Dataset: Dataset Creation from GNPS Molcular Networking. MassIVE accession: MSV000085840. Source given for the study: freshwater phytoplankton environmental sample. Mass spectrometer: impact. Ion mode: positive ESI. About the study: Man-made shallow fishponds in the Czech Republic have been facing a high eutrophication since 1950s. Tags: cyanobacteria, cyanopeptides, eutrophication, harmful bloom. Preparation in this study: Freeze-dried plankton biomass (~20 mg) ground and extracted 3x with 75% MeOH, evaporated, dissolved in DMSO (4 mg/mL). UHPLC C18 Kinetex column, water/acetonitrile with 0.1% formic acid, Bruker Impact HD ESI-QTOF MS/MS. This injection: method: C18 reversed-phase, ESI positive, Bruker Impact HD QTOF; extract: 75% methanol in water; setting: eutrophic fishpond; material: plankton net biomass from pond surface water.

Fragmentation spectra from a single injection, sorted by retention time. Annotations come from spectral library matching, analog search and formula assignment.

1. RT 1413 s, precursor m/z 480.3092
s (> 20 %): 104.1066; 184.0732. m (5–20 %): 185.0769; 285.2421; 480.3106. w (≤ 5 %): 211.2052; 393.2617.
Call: Lipid: LPC 15:1 (C23H46NO7P, [M+H]+). Double-bond position and branching are not determined.
Peak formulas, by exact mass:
104.1066 = C5H14NO+
184.0732 = C5H15NO4P+
211.2052 = C14H27O+
285.2421 = C17H33O3+
480.3106 = C23H47NO7P+ precursor

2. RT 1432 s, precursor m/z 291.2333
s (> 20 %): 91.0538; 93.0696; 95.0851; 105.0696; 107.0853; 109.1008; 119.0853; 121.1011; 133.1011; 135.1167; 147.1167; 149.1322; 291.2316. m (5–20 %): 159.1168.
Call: Composition C19H31O2+; not identified further. Likely class: Fatty Acyls.
Peak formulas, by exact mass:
91.0538 = C7H7+
93.0696 = C7H9+
95.0851 = C7H11+
105.0696 = C8H9+
107.0853 = C8H11+
109.1008 = C8H13+
119.0853 = C9H11+
121.1011 = C9H13+
133.1011 = C10H13+
135.1167 = C10H15+
147.1167 = C11H15+
149.1322 = C11H17+
159.1168 = C12H15+
291.2316 = C19H31O2+ precursor

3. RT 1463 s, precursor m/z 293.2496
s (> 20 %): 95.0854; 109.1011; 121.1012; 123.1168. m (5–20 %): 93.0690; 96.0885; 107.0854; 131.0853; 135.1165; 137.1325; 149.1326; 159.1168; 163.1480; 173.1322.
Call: C19H33O2+; most likely C19H32O2 as [M+H]+. No structure assigned. Likely class: Fatty Acyls.
Peak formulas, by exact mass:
93.0690 = C7H9+
95.0854 = C7H11+
107.0854 = C8H11+
109.1011 = C8H13+
121.1012 = C9H13+
123.1168 = C9H15+
131.0853 = C10H11+
135.1165 = C10H15+
137.1325 = C10H17+
149.1326 = C11H17+
159.1168 = C12H15+
163.1480 = C12H19+

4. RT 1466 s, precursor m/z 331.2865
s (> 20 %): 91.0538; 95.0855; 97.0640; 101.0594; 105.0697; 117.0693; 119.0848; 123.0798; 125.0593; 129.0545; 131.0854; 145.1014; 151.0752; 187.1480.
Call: Formula only (level 4): ion C19H39O4+; adduct uncertain.
Peak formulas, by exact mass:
91.0538 = C7H7+
95.0855 = C7H11+
97.0640 = C6H9O+
101.0594 = C5H9O2+
105.0697 = C8H9+
117.0693 = C9H9+
119.0848 = C9H11+
123.0798 = C8H11O+
125.0593 = C7H9O2+
129.0545 = C6H9O3+
131.0854 = C10H11+
145.1014 = C11H13+

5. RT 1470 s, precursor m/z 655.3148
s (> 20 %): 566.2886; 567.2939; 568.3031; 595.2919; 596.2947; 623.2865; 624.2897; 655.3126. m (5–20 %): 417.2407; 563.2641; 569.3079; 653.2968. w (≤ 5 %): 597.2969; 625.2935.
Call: C37H43N4O7+; most likely C37H42N4O7 as [M+H]+. No structure assigned. Likely class: Tetrapyrroles and derivatives.
Ranked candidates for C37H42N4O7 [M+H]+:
0.19 C=Cc1c2[nH]c(c1C)C=C1NC(=C(C(=O)C(=O)OC)c3[nH]c(c(C)c3C(=O)OC)C=c3[nH]c(c(C)c3CC)=C2)C(CCC(=O)OC)C1C
0.14 C=Cc1c(C)c2cc3[nH]c(cc4nc(c(CC(=O)OC)c5nc(cc1[nH]2)C(C)=C5C(=O)OC)C(CCC(=O)OC)C4C)c(C)c3CCO
0.03 CCC1c2cc3[nH]c4c(c3C)C(=O)C(C(=O)OC)c4c3nc(cc4[nH]c(cc(n2)C1C)c(C(C)=O)c4C)C(C)C3CCC(=O)OCCO
0.64 not listed
Peak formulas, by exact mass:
417.2407 = C28H33O3+
563.2641 = C34H35N4O4+ loss of C3H8O3
567.2939 = C34H39N4O4+ loss of C3H4O3
595.2919 = C35H39N4O5+ loss of C2H4O2
623.2865 = C36H39N4O6+ loss of CH4O
655.3126 = C37H43N4O7+ precursor

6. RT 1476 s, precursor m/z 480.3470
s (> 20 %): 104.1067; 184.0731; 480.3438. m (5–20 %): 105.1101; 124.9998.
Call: Composition C24H51NO6P+; not identified further. Likely class: Glycerophospholipids.
Peak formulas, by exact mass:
104.1067 = C5H14NO+
124.9998 = C2H6O4P+
184.0731 = C5H15NO4P+
480.3438 = C24H51NO6P+ precursor

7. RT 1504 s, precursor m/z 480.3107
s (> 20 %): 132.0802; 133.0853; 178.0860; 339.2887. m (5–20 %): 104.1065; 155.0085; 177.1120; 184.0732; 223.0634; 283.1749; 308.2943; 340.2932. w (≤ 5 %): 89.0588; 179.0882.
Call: Composition C23H47NO7P+; not identified further. Likely class: Glycerophospholipids.
Peak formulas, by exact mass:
89.0588 = C4H9O2+
104.1065 = C5H14NO+
132.0802 = C9H10N+
133.0853 = C6H13O3+
177.1120 = C8H17O4+
178.0860 = C10H12NO2+
184.0732 = C5H15NO4P+
308.2943 = C20H38NO+
339.2887 = C21H39O3+

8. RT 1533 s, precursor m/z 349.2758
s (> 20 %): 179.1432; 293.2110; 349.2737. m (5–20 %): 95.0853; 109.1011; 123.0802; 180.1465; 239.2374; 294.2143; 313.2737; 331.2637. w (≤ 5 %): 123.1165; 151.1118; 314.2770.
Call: Composition C22H37O3+; not identified further.
Peak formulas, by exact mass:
95.0853 = C7H11+
109.1011 = C8H13+
123.0802 = C8H11O+
123.1165 = C9H15+
151.1118 = C10H15O+
179.1432 = C12H19O+
239.2374 = C16H31O+
293.2110 = C18H29O3+ loss of C4H8
331.2637 = C22H35O2+ loss of H2O
349.2737 = C22H37O3+ precursor

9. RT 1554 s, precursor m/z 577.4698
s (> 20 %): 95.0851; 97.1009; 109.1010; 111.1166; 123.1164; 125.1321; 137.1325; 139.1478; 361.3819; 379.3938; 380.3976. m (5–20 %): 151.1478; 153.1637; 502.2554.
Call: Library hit: CC(O)CCCCCCCCCCCCCCCCCCCCCC(O)CCOC1OC(CO)C(O)C(O)C1O; C32H64O8; [M+H]+. The spectrum does not place double bonds or branches. Belongs to Fatty Acyls.
Peak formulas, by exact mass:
95.0851 = C7H11+
97.1009 = C7H13+
109.1010 = C8H13+
111.1166 = C8H15+
123.1164 = C9H15+
125.1321 = C9H17+
137.1325 = C10H17+
139.1478 = C10H19+
151.1478 = C11H19+
153.1637 = C11H21+
379.3938 = C26H51O+

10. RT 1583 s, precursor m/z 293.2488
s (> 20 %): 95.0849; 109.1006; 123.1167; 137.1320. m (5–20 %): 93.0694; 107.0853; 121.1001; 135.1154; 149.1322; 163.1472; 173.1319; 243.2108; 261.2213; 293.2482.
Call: C19H33O2+; most likely C19H32O2 as [M+H]+. No structure assigned. Likely class: Fatty Acyls.
Peak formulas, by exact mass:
93.0694 = C7H9+
95.0849 = C7H11+
107.0853 = C8H11+
109.1006 = C8H13+
121.1001 = C9H13+
123.1167 = C9H15+
137.1320 = C10H17+
149.1322 = C11H17+
163.1472 = C12H19+
243.2108 = C18H27+ loss of CH6O2
261.2213 = C18H29O+ loss of CH4O
293.2482 = C19H33O2+ precursor

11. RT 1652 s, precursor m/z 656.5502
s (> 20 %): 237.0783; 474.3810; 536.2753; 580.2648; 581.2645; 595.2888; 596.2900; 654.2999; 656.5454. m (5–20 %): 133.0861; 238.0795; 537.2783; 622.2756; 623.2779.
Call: Unknown.

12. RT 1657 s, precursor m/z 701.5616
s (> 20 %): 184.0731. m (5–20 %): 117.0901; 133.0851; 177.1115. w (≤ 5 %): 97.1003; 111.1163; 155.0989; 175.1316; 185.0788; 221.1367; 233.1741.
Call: [M+H]+ of SM 34:2;O2, C39H77N2O6P (rule-based lipid annotation).
Peak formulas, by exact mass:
117.0901 = C6H13O2+
175.1316 = C9H19O3+
184.0731 = C5H15NO4P+

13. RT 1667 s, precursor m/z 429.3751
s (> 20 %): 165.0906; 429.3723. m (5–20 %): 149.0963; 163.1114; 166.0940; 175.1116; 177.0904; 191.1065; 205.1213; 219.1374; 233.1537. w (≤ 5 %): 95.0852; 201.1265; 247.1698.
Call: Composition C29H49O2+; not identified further. Likely class: Prenol lipids.
Peak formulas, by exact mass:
149.0963 = C10H13O+
163.1114 = C11H15O+
165.0906 = C10H13O2+
175.1116 = C12H15O+
177.0904 = C11H13O2+
191.1065 = C12H15O2+
205.1213 = C13H17O2+
219.1374 = C14H19O2+
233.1537 = C15H21O2+
429.3723 = C29H49O2+ precursor

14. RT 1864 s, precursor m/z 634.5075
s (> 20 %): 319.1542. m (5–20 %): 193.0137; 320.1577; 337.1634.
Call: C38H68NO6+; most likely C38H64O6 as [M+NH4]+. No structure assigned. Likely class: Benzene and substituted derivatives.
Ranked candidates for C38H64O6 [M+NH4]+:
0.06 CCCCCCCCCCOC(=O)c1ccc(C(=O)OCCCCCCCCC)cc1C(=O)OCCCCCCCCCC (in silico)
0.04 CC(C)CCCCCCCOC(=O)c1ccc(C(=O)OCCCCCCCC(C)C)c(C(=O)OCCCCCCC(C)C)c1 (in silico)
0.90 not listed
Peak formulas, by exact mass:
193.0137 = C9H5O5+
319.1542 = C18H23O5+
337.1634 = C18H25O6+
